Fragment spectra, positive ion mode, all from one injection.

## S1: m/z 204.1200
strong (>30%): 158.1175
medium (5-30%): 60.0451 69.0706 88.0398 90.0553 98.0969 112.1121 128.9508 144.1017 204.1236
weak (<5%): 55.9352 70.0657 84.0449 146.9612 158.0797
Main product ions: 158.1175 C8H16NO2+, 98.0969 C6H12N+, 69.0706 C5H9+, 60.0451 C2H6NO+. The ion is C9H18NO4+. Likely class: Carboxylic acids and derivatives. (p = 0.92). tR 0.6 min.

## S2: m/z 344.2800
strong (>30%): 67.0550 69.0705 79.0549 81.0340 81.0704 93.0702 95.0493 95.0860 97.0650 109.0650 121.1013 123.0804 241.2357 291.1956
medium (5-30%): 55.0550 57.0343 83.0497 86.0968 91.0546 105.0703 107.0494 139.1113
Assigned ions: 123.0804 C8H11O+, 95.0493 C6H7O+, 93.0702 C7H9+, 81.0704 C6H9+, 79.0549 C6H7+, 67.0550 C5H7+. The ion is C19H38NO4+. (p = 0.91). tR 5.4 min.

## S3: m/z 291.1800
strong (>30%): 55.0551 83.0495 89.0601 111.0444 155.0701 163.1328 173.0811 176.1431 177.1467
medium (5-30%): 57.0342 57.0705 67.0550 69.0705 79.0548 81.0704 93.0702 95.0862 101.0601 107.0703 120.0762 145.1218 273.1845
Assigned ions: 173.0811 C8H13O4+, 163.1328 C8H19O3+, 155.0701 C8H11O3+, 111.0444 C6H7O2+, 89.0601 C4H9O2+, 55.0551 C4H7+. Ion C14H27O6+, likely [M+H]+ of C14H26O6; structure open. (p = 0.99). tR 5.0 min.
Candidates for C14H26O6 [M+H]+, with the chance of each: 0.43 6-[2-(2-butoxyethoxy)ethoxy]-6-oxohexanoic acid, CCCCOCCOCCOC(=O)CCCCC(=O)O; 0.57 not listed

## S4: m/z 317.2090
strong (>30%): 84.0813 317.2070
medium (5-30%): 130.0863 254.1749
Peaks explained: 254.1749 C14H24NO3+, 130.0863 C6H12NO2+, 84.0813 C5H10N+. Ion C15H29N2O5+, likely [M+H]+ of C15H28N2O5; structure open. Likely class: Carboxylic acids and derivatives. (p = 1.00). tR 2.9 min.
Candidates for C15H28N2O5 [M+H]+, with the chance of each: 0.34 9-[[(5S)-5-amino-5-carboxypentyl]amino]-9-oxononanoic acid, NC(CCCCNC(=O)CCCCCCCC(=O)O)C(=O)O; 0.13 9-[[(1S)-5-amino-1-carboxypentyl]amino]-9-oxononanoic acid, NCCCCC(NC(=O)CCCCCCCC(=O)O)C(=O)O (in silico); 0.53 not listed

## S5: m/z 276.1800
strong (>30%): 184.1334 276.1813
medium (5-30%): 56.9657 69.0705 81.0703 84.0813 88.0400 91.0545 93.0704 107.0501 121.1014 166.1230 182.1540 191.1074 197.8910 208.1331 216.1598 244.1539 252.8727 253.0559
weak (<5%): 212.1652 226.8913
Ion C13H26NO5+, likely [M+H]+ of C13H25NO5; structure open. (p = 0.92). tR 3.4 min.

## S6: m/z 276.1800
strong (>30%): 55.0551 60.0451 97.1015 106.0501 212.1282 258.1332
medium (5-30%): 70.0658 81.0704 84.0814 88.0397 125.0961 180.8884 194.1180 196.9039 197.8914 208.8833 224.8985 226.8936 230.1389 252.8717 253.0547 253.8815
Assigned ions: 212.1282 C11H18NO3+, 125.0961 C8H13O+, 106.0501 C3H8NO3+, 97.1015 C7H13+, 60.0451 C2H6NO+, 55.0551 C4H7+. Ion C13H26NO5+, likely [M+H]+ of C13H25NO5; structure open. (p = 0.95). tR 3.1 min.
Candidates for C13H25NO5 [M+H]+, with the chance of each: 0.23 3-hydroxydecanoyl serine, CCCCCCCC(O)CC(=O)NC(CO)C(=O)O; 0.77 not listed

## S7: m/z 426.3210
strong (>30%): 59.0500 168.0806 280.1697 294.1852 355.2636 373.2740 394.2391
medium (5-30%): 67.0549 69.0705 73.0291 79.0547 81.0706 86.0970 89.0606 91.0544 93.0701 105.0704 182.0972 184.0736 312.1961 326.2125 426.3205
Main product ions: 355.2636 C24H35O2+, 168.0806 C12H10N+. The ion is C24H44NO5+. (p = 0.92). tR 5.5 min.

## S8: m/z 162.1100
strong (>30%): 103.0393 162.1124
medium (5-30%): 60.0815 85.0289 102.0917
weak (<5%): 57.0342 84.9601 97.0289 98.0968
Fragment formulas: 103.0393 C4H7O3+, 60.0815 C3H10N+. The ion is C7H16NO3+. (p = 0.92). tR 0.5 min.

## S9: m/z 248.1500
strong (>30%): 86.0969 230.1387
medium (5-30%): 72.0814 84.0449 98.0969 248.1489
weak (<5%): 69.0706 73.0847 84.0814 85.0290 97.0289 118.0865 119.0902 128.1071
Main product ions: 230.1387 C11H20NO4+, 98.0969 C6H12N+, 86.0969 C5H12N+, 85.0290 C4H5O2+, 84.0449 C4H6NO+, 72.0814 C4H10N+. Ion C11H22NO5+, likely [M+H]+ of C11H21NO5; structure open. (p = 0.97). tR 0.6 min.
Candidates for C11H21NO5 [M+H]+, with the chance of each: 0.12 OCC1OC(O)(CN2CCCCC2)C(O)C1O; 0.05 2-(hydroxymethyl)-6-piperidin-1-yloxane-3,4,5-triol, OCC1OC(N2CCCCC2)C(O)C(O)C1O; 0.83 not listed

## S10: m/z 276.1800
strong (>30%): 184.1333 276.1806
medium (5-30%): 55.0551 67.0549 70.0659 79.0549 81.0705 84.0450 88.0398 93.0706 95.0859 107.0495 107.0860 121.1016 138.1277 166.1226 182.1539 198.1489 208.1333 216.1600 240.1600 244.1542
Fragment formulas: 184.1333 C10H18NO2+, 88.0398 C3H6NO2+. Ion C13H26NO5+, likely [M+H]+ of C13H25NO5; structure open. (p = 0.97). tR 3.4 min.

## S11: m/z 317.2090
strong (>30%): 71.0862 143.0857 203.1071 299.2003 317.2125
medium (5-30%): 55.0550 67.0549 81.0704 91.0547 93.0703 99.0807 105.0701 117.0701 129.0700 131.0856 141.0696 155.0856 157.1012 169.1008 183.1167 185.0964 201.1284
Fragments: 299.2003 C20H27O2+, 203.1071 C13H15O2+, 143.0857 C11H11+, 71.0862 C5H11+. The ion is C20H29O3+. (p = 1.00). tR 4.8 min.

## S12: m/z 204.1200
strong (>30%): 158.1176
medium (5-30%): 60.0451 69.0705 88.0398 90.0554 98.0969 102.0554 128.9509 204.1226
Peaks explained: 158.1176 C8H16NO2+, 98.0969 C6H12N+, 60.0451 C2H6NO+. The ion is C9H18NO4+. Likely class: Carboxylic acids and derivatives. (p = 0.92). tR 0.6 min.

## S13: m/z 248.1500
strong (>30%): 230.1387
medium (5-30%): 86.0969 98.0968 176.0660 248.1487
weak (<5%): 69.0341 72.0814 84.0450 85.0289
Fragment formulas: 230.1387 C11H20NO4+, 98.0968 C6H12N+, 86.0969 C5H12N+. Ion C11H22NO5+, likely [M+H]+ of C11H21NO5; structure open. (p = 0.98). tR 0.5 min.
Candidates for C11H21NO5 [M+H]+, with the chance of each: 0.12 OCC1OC(O)(CN2CCCCC2)C(O)C1O; 0.05 2-(hydroxymethyl)-6-piperidin-1-yloxane-3,4,5-triol, OCC1OC(N2CCCCC2)C(O)C(O)C1O; 0.83 not listed

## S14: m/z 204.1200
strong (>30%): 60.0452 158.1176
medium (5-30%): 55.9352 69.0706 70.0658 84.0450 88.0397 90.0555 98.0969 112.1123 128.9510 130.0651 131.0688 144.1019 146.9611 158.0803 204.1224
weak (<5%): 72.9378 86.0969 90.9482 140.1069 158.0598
Fragment formulas: 158.1176 C8H16NO2+, 158.0803 C7H12NO3+, 98.0969 C6H12N+, 60.0452 C2H6NO+. The ion is C9H18NO4+. Likely class: Carboxylic acids and derivatives. (p = 0.92). tR 0.5 min.

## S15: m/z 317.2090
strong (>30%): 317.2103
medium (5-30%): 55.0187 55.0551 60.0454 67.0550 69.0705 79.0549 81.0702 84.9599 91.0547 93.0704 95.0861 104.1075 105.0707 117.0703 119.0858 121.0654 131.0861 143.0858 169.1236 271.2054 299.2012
Assigned ions: 299.2012 C20H27O2+, 93.0704 C7H9+, 91.0547 C7H7+, 81.0702 C6H9+, 69.0705 C5H9+, 67.0550 C5H7+. The ion is C20H29O3+. Likely class: Fatty Acyls. (p = 0.96). tR 5.4 min.

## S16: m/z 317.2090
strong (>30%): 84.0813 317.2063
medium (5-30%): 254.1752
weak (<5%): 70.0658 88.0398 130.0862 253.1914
Main product ions: 254.1752 C14H24NO3+, 130.0862 C6H12NO2+, 84.0813 C5H10N+, 70.0658 C4H8N+. Ion C15H29N2O5+, likely [M+H]+ of C15H28N2O5; structure open. Likely class: Carboxylic acids and derivatives. (p = 0.98). tR 2.8 min.
Candidates for C15H28N2O5 [M+H]+, with the chance of each: 0.34 9-[[(5S)-5-amino-5-carboxypentyl]amino]-9-oxononanoic acid, NC(CCCCNC(=O)CCCCCCCC(=O)O)C(=O)O; 0.13 9-[[(1S)-5-amino-1-carboxypentyl]amino]-9-oxononanoic acid, NCCCCC(NC(=O)CCCCCCCC(=O)O)C(=O)O (in silico); 0.53 not listed

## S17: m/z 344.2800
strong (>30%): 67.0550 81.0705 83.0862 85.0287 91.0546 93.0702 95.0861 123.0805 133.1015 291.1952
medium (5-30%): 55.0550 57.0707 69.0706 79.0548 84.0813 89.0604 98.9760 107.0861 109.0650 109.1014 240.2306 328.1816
Peaks explained: 81.0705 C6H9+, 67.0550 C5H7+. The ion is C19H38NO4+. (p = 0.98). tR 5.5 min.

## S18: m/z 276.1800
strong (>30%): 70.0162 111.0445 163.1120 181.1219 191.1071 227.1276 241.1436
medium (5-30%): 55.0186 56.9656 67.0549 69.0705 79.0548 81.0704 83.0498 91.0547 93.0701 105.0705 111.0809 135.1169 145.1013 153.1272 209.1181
Peaks explained: 241.1436 C13H21O4+, 227.1276 C12H19O4+, 191.1071 C12H15O2+, 181.1219 C11H17O2+, 163.1120 C11H15O+, 111.0445 C6H7O2+. Ion C13H26NO5+, likely [M+NH4]+ of C13H22O5; structure open. (p = 0.95). tR 4.9 min.

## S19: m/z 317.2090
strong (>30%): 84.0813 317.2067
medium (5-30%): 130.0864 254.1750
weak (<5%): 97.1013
Main product ions: 254.1750 C14H24NO3+, 84.0813 C5H10N+. Ion C15H29N2O5+, likely [M+H]+ of C15H28N2O5; structure open. Likely class: Carboxylic acids and derivatives. (p = 1.00). tR 2.9 min.
Candidates for C15H28N2O5 [M+H]+, with the chance of each: 0.34 9-[[(5S)-5-amino-5-carboxypentyl]amino]-9-oxononanoic acid, NC(CCCCNC(=O)CCCCCCCC(=O)O)C(=O)O; 0.13 9-[[(1S)-5-amino-1-carboxypentyl]amino]-9-oxononanoic acid, NCCCCC(NC(=O)CCCCCCCC(=O)O)C(=O)O (in silico); 0.53 not listed

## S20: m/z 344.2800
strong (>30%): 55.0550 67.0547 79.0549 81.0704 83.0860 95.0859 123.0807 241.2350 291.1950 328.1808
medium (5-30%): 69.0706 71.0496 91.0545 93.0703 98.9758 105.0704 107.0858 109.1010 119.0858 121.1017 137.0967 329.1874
Fragments: 123.0807 C8H11O+, 95.0859 C7H11+, 83.0860 C6H11+, 81.0704 C6H9+, 79.0549 C6H7+, 55.0550 C4H7+. The ion is C19H38NO4+. (p = 0.98). tR 5.5 min.

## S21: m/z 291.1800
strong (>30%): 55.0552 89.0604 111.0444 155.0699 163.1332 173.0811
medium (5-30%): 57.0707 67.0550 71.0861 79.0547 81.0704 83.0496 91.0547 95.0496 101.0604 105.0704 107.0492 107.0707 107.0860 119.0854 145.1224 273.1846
Fragments: 173.0811 C8H13O4+, 163.1332 C8H19O3+, 111.0444 C6H7O2+, 89.0604 C4H9O2+. Ion C14H27O6+, likely [M+H]+ of C14H26O6; structure open. (p = 0.98). tR 4.9 min.
Candidates for C14H26O6 [M+H]+, with the chance of each: 0.46 6-[2-(2-butoxyethoxy)ethoxy]-6-oxohexanoic acid, CCCCOCCOCCOC(=O)CCCCC(=O)O; 0.54 not listed

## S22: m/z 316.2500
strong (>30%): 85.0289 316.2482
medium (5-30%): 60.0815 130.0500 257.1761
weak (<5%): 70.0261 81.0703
Peaks explained: 257.1761 C14H25O4+, 85.0289 C4H5O2+, 81.0703 C6H9+, 60.0815 C3H10N+. Lipid CAR 10:0 (C17H33NO4, [M+H]+), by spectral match. Class: acylcarnitine. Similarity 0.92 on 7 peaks. tR 5.0 min.

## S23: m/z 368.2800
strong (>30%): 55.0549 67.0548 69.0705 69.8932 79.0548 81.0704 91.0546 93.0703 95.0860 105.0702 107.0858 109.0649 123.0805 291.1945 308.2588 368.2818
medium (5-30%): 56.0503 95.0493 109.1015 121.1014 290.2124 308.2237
Fragments: 93.0703 C7H9+, 81.0704 C6H9+. The ion is C21H38NO4+. (p = 0.99). tR 5.4 min.

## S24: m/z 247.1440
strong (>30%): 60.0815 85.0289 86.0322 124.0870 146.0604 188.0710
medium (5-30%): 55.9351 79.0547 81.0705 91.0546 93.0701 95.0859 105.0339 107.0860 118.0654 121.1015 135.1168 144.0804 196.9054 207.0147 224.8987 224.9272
Assigned ions: 188.0710 C11H10NO2+, 85.0289 C4H5O2+. The ion is C14H19N2O2+. (p = 1.00). tR 2.0 min.

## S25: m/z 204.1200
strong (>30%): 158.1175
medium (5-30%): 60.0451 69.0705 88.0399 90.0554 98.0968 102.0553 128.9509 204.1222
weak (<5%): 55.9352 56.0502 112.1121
Assigned ions: 158.1175 C8H16NO2+, 98.0968 C6H12N+, 60.0451 C2H6NO+. The ion is C9H18NO4+. Likely class: Carboxylic acids and derivatives. (p = 0.92). tR 0.6 min.

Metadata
Species: Papio
MS platform: Q Exactive
Preparation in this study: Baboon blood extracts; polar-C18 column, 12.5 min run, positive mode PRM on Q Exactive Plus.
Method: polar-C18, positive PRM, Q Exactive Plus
Material: blood
Data set: Massive UTEP BB Pos PRM 04192019
MassIVE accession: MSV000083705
